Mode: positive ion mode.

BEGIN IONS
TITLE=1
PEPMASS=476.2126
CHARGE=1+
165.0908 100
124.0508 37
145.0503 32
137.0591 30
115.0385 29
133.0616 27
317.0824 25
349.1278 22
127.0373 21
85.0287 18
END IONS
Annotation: Likely formula C21H30O11 ([M+NH4]+, ion C21H34NO11+). Confidence 0.97. Retention 4.0 min.
Annotated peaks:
85.0287 C4H5O2+
115.0385 C5H7O3+
124.0508 C7H8O2+•
165.0908 C10H13O2+
349.1278 C18H21O7+ (C3H13NO4 lost)
Structure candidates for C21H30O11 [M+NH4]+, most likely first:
Gein, C=CCc1ccc(OC2OC(COC3OCC(O)C(O)C3O)C(O)C(O)C2O)c(OC)c1, p=0.34
Eugenol O-[a-Arabinofuranosyl-(1->6)-b-glucopyranoside], C=CCc1ccc(OC2OC(COC3OC(CO)C(O)C3O)C(O)C(O)C2O)c(OC)c1, p=0.08
CC=Cc1ccc(OC2OC(COC3OCC(O)C(O)C3O)C(O)C(O)C2O)c(OC)c1, p=0.05
2-Methoxy-4-allylphenyl 6-O-apio-furanosyl-glucopyranoside, C=CCc1ccc(OC2OC(COC3OCC(O)(CO)C3O)C(O)C(O)C2O)c(OC)c1, p=0.04
CC=Cc1ccc(OC)c(OC2OC(COC3OCC(O)C(O)C3O)C(O)C(O)C2O)c1, p=0.04
not listed, p=0.45

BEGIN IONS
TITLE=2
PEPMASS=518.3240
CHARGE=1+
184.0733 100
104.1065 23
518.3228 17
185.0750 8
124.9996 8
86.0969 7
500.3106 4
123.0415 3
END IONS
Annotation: LPC 18:3, C26H48NO7P, [M+H]+; lysophosphatidylcholine by its class-specific fragments. Retention 6.5 min.
Annotated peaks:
86.0969 C5H12N+
104.1065 C5H14NO+
124.9996 C2H6O4P+
184.0733 C5H15NO4P+
500.3106 C26H47NO6P+ (H2O lost)
518.3228 C26H49NO7P+ (precursor)

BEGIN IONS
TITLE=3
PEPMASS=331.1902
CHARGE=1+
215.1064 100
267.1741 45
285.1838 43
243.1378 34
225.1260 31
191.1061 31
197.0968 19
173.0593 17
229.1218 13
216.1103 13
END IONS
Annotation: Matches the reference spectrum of carnosol. Formula C20H26O4, ion [M+H]+, structure CC(C)c1cc2c(c(O)c1O)C13CCCC(C)(C)C1CC2OC3=O. Retention 6.6 min.
Annotated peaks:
173.0593 C11H9O2+ (C9H18O2 lost)
191.1061 C12H15O2+ (C8H12O2 lost)
215.1064 C14H15O2+ (C6H12O2 lost)
225.1260 C16H17O+ (C4H10O3 lost)
229.1218 C15H17O2+ (C5H10O2 lost)
243.1378 C16H19O2+ (C4H8O2 lost)
267.1741 C19H23O+ (CH2O2 + H2O lost)
285.1838 C19H25O2+ (CH2O2 lost)

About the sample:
Source given for the study: food metagenome
Instrument: maXis
Preparation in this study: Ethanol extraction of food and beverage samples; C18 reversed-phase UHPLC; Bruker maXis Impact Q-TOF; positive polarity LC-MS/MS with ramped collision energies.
Material: food and beverage
Method: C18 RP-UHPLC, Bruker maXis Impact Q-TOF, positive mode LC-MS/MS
Extract: ethanol
Study: Global Foodomics dataset 3500
